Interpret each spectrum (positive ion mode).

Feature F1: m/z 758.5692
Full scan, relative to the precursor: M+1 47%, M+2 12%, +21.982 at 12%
    mz=60.0816 int=6 [C3H10N+]
    mz=71.0737 int=13
    mz=86.0971 int=35 [C5H12N+]
    mz=98.9846 int=13 [H4O4P+]
    mz=125.0000 int=23 [C2H6O4P+]
    mz=184.0734 int=100 [C5H15NO4P+]
    mz=758.5705 int=65 [C42H81NO8P+ precursor]
Interpretation: phosphatidylcholine; PC 34:2; C42H80NO8P; [M+H]+. Elutes at 768 s.

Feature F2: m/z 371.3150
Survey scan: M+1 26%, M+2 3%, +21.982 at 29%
    mz=55.0550 int=30 [C4H7+]
    mz=57.0706 int=23 [C4H9+ from *CCCC]
    mz=59.0499 int=9 [C3H7O+]
    mz=71.0863 int=25 [C5H11+]
    mz=83.0497 int=14 [C5H7O+]
    mz=101.0602 int=46 [C5H9O2+]
    mz=111.0444 int=50 [C6H7O2+]
    mz=129.0548 int=100 [C6H9O3+]
    mz=147.0652 int=80 [C6H11O4+]
    mz=241.1802 int=9 [C14H25O3+ from *C(=O)CCCCC(=O)OCC(CC)CCCC]
    mz=259.1913 int=13 [C14H27O4+ from *OC(=O)CCCCC(=O)OCC(CC)CCCC]
Interpretation: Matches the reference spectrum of Di(2-ethylhexyl) adipate. Formula C22H42O4, ion [M+H]+, structure CCCCC(CC)COC(=O)CCCCC(=O)OCC(CC)CCCC. Elutes at 325 s.

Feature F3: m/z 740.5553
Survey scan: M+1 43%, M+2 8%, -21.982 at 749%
    mz=54.9508 int=2
    mz=57.0342 int=6 [C3H5O+]
    mz=57.0707 int=17 [C4H9+]
    mz=67.0308 int=2
    mz=71.0735 int=5
    mz=71.0861 int=12 [C5H11+]
    mz=83.0865 int=2 [C6H11+]
    mz=85.1017 int=7 [C6H13+]
    mz=86.0970 int=14 [C5H12N+]
    mz=146.9817 int=15 [C2H5NaO4P+]
    mz=681.4846 int=3 [C37H71NaO7P+ (C3H9N lost)]
    mz=740.5566 int=100 [C40H80NNaO7P+ precursor]
Interpretation: Lipid PC O-32:1 (C40H80NO7P, [M+Na]+); chains and positions are not fixed. This ion alone may not settle the call. Estimated probability 0.91. Elutes at 810 s.

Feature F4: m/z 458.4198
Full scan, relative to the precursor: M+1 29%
    mz=58.0660 int=14 [C3H8N+]
    mz=86.0534 int=3
    mz=88.1127 int=100 [C5H14N+]
    mz=91.0548 int=18 [C7H7+]
    mz=212.2385 int=13 [C14H30N+]
    mz=366.4106 int=22 [C25H52N+ (C2H4O4 lost)]
Interpretation: Best ion formula, uncertain: C27H56NO4+. Estimated probability 0.72. Elutes at 327 s.

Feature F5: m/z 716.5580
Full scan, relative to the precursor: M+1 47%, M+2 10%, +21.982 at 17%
    mz=60.0815 int=9 [C3H10N+]
    mz=71.0736 int=10
    mz=86.0970 int=31 [C5H12N+]
    mz=98.9845 int=14 [H4O4P+]
    mz=125.0000 int=24 [C2H6O4P+]
    mz=184.0733 int=100 [C5H15NO4P+]
    mz=716.5587 int=69 [C40H79NO7P+ precursor]
Interpretation: Level 3: PC O-32:2 | C40H78NO7P | [M+H]+. Elutes at 797 s.

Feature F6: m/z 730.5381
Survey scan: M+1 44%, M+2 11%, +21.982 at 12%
    mz=60.0815 int=6 [C3H10N+]
    mz=71.0737 int=11
    mz=86.0971 int=37 [C5H12N+]
    mz=98.9848 int=15 [H4O4P+]
    mz=125.0000 int=23 [C2H6O4P+]
    mz=184.0733 int=100 [C5H15NO4P+]
    mz=730.5386 int=77 [C40H77NO8P+ precursor]
Interpretation: phosphatidylcholine; PC 32:2; C40H76NO8P; [M+H]+. Elutes at 588 s.

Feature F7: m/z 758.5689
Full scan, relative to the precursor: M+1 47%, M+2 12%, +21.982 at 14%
    mz=60.0816 int=6 [C3H10N+]
    mz=71.0737 int=12
    mz=86.0970 int=38 [C5H12N+]
    mz=98.9847 int=15 [H4O4P+]
    mz=125.0000 int=27 [C2H6O4P+]
    mz=184.0734 int=100 [C5H15NO4P+]
    mz=758.5698 int=59 [C42H81NO8P+ precursor]
Interpretation: PC 34:2, C42H80NO8P, [M+H]+; phosphatidylcholine by its class-specific fragments. Only the total of carbons and double bonds is known. Elutes at 740 s.

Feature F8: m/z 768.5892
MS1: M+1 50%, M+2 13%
    mz=60.0815 int=7 [C3H10N+]
    mz=71.0737 int=10
    mz=86.0970 int=34 [C5H12N+]
    mz=98.9846 int=12 [H4O4P+]
    mz=104.1074 int=3
    mz=124.9999 int=24 [C2H6O4P+]
    mz=184.0733 int=100 [C5H15NO4P+]
    mz=768.5909 int=65 [C44H83NO7P+ precursor]
Interpretation: Lipid: PC O-36:4 (C44H82NO7P, [M+H]+). Elutes at 813 s.

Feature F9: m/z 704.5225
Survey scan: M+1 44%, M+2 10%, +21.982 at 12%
    mz=60.0815 int=6 [C3H10N+]
    mz=71.0737 int=10
    mz=86.0971 int=39 [C5H12N+]
    mz=98.9848 int=15 [H4O4P+]
    mz=104.1076 int=3
    mz=124.9999 int=22 [C2H6O4P+]
    mz=184.0734 int=100 [C5H15NO4P+]
    mz=704.5236 int=76 [C38H75NO8P+ precursor]
Interpretation: PC 30:1, C38H74NO8P, [M+H]+; phosphatidylcholine by its class-specific fragments. Elutes at 570 s.

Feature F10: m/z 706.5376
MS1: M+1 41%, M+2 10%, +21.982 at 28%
    mz=60.0815 int=7 [C3H10N+]
    mz=71.0735 int=10
    mz=86.0970 int=35 [C5H12N+]
    mz=98.9847 int=14 [H4O4P+]
    mz=104.1072 int=4
    mz=125.0000 int=26 [C2H6O4P+]
    mz=184.0733 int=100 [C5H15NO4P+]
    mz=706.5381 int=69 [C38H77NO8P+ precursor]
Interpretation: Fragments are those of a phosphatidylcholine. Mass fits PC 30:0, C38H76NO8P, as [M+H]+. Elutes at 692 s.

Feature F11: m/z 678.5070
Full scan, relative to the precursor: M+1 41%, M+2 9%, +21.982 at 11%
    mz=60.0817 int=7 [C3H10N+]
    mz=71.0738 int=11
    mz=86.0970 int=37 [C5H12N+]
    mz=98.9848 int=12 [H4O4P+]
    mz=125.0000 int=23 [C2H6O4P+]
    mz=184.0734 int=100 [C5H15NO4P+]
    mz=678.5075 int=73 [C36H73NO8P+ precursor]
Interpretation: [M+H]+ of PC 28:0, C36H72NO8P (rule-based lipid annotation). Sum composition; the individual chains are not resolved. Elutes at 524 s.

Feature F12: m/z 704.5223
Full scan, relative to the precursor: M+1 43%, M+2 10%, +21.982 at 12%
    mz=60.0814 int=7 [C3H10N+]
    mz=71.0736 int=9
    mz=86.0970 int=32 [C5H12N+]
    mz=98.9846 int=14 [H4O4P+]
    mz=125.0001 int=23 [C2H6O4P+]
    mz=184.0733 int=100 [C5H15NO4P+]
    mz=704.5227 int=74 [C38H75NO8P+ precursor]
Interpretation: Lipid: PC 30:1 (C38H74NO8P, [M+H]+). Elutes at 542 s.

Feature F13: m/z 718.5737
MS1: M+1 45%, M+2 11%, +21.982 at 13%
    mz=60.0816 int=7 [C3H10N+]
    mz=71.0736 int=9
    mz=86.0970 int=36 [C5H12N+]
    mz=98.9846 int=15 [H4O4P+]
    mz=125.0000 int=24 [C2H6O4P+]
    mz=184.0733 int=100 [C5H15NO4P+]
    mz=718.5750 int=83 [C40H81NO7P+ precursor]
Interpretation: Lipid: PC O-32:1 (C40H80NO7P, [M+H]+). Elutes at 816 s.

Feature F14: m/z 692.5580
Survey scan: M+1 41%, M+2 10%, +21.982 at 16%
    mz=60.0815 int=8 [C3H10N+]
    mz=71.0736 int=8
    mz=86.0971 int=34 [C5H12N+]
    mz=98.9847 int=14 [H4O4P+]
    mz=124.9999 int=23 [C2H6O4P+]
    mz=184.0733 int=100 [C5H15NO4P+]
    mz=692.5594 int=69 [C38H79NO7P+ precursor]
Interpretation: ether phosphatidylcholine; PC O-30:0; C38H78NO7P; [M+H]+. Elutes at 797 s.

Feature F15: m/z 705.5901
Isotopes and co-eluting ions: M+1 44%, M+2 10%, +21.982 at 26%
    mz=60.0816 int=6 [C3H10N+]
    mz=71.0736 int=10
    mz=86.0970 int=32 [C5H12N+]
    mz=98.9846 int=12 [H4O4P+]
    mz=104.1072 int=3
    mz=125.0000 int=21 [C2H6O4P+]
    mz=184.0733 int=100 [C5H15NO4P+]
    mz=705.5895 int=51 [C39H82N2O6P+ precursor]
Interpretation: Lipid: SM 34:0;O2 (C39H81N2O6P, [M+H]+). Elutes at 757 s.

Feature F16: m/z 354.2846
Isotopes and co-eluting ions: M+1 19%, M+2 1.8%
    mz=59.0499 int=25 [C3H7O+]
    mz=71.0653 int=7
    mz=87.0446 int=11 [C4H7O2+]
    mz=103.0758 int=100 [C5H11O2+]
    mz=118.0299 int=7
    mz=175.1329 int=11 [C9H19O3+ (C8H21NO3 lost)]
Interpretation: Ion C17H40NO6+, likely [M+NH4]+ of C17H36O6; structure open. Likely class: Organooxygen compounds. Estimated probability 0.93. Elutes at 8 s.
Ranked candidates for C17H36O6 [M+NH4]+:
CCCCOCCOCCOCOCCOCCOCCCC 42%
something else 58%

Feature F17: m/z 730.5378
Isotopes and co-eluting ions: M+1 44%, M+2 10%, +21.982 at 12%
    mz=60.0816 int=6 [C3H10N+]
    mz=71.0736 int=12
    mz=86.0970 int=42 [C5H12N+]
    mz=98.9846 int=16 [H4O4P+]
    mz=124.9999 int=27 [C2H6O4P+]
    mz=184.0732 int=100 [C5H15NO4P+]
    mz=730.5385 int=73 [C40H77NO8P+ precursor]
Interpretation: Fragments are those of a phosphatidylcholine. Mass fits PC 32:2, C40H76NO8P, as [M+H]+. Elutes at 563 s.

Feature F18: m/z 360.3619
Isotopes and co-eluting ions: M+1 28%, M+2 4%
    mz=58.0659 int=20 [C3H8N+]
    mz=65.0394 int=4 [C5H5+]
    mz=91.0548 int=73 [C7H7+]
    mz=268.2999 int=17
    mz=360.3623 int=100 [C25H46N+ precursor]
Interpretation: [M]+ of C25H46N: Cetalkonium, CCCCCCCCCCCCCCCC[N+](C)(C)Cc1ccccc1, or an isomer much like it. Estimated probability 0.97. Elutes at 207 s.
Ranked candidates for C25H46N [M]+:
Cetalkonium, CCCCCCCCCCCCCCCC[N+](C)(C)Cc1ccccc1 97%
something else 3%

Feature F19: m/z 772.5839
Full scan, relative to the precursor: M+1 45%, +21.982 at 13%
    mz=60.0816 int=7 [C3H10N+]
    mz=71.0737 int=12
    mz=86.0971 int=34 [C5H12N+]
    mz=98.9847 int=16 [H4O4P+]
    mz=125.0000 int=27 [C2H6O4P+]
    mz=184.0734 int=100 [C5H15NO4P+]
    mz=772.5861 int=81 [C43H83NO8P+ precursor]
Interpretation: The ion is C43H83NO8P+. Estimated probability 0.97. Elutes at 810 s.

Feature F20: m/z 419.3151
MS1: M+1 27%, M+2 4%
    mz=57.0707 int=39 [C4H9+]
    mz=71.0863 int=100 [C5H11+]
    mz=80.9286 int=4
    mz=85.1019 int=55 [C6H13+]
    mz=121.0285 int=10
    mz=127.1481 int=28 [C9H19+]
    mz=145.8885 int=4
    mz=149.0234 int=66 [C8H5O3+]
    mz=167.0340 int=8 [C8H7O4+]
    mz=170.9290 int=5
    mz=180.9695 int=5
    mz=275.1655 int=7 [C17H23O3+ (C9H20O lost)]
    mz=293.1740 int=6
    mz=419.3192 int=7 [C26H43O4+ precursor]
Interpretation: [M+H]+ of Bis(3,5,5-trimethylhexyl) phthalate (C26H42O4); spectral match. CC(CCOC(=O)c1ccccc1C(=O)OCCC(C)CC(C)(C)C)CC(C)(C)C Stereochemistry is not determined. Elutes at 10 s.

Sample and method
Organism: Mus musculus
MS platform: Thermo Q Exactive HF hybrid Orbitrap
Preparation in this study: Lipid extraction (Vorkas method), resolubilised in isopropanol:acetonitrile:water; UPLC on CSH-C18, polarity-switching data-dependent MS/MS on Q Exactive HF, LipidBlast identification.
Sample: treatment: DON (6-diazo-5-oxo-L-norleucine); material: Cultured cells; chromatography: HILIC; WatersTM CSH-C18 (2.1 x100 mm, 1.7 μm)
Data set: Targeting Pancreatic Cancer Metabolic Dependencies through Glutamine Antagonism (Lipidomics mus musculus)
Repository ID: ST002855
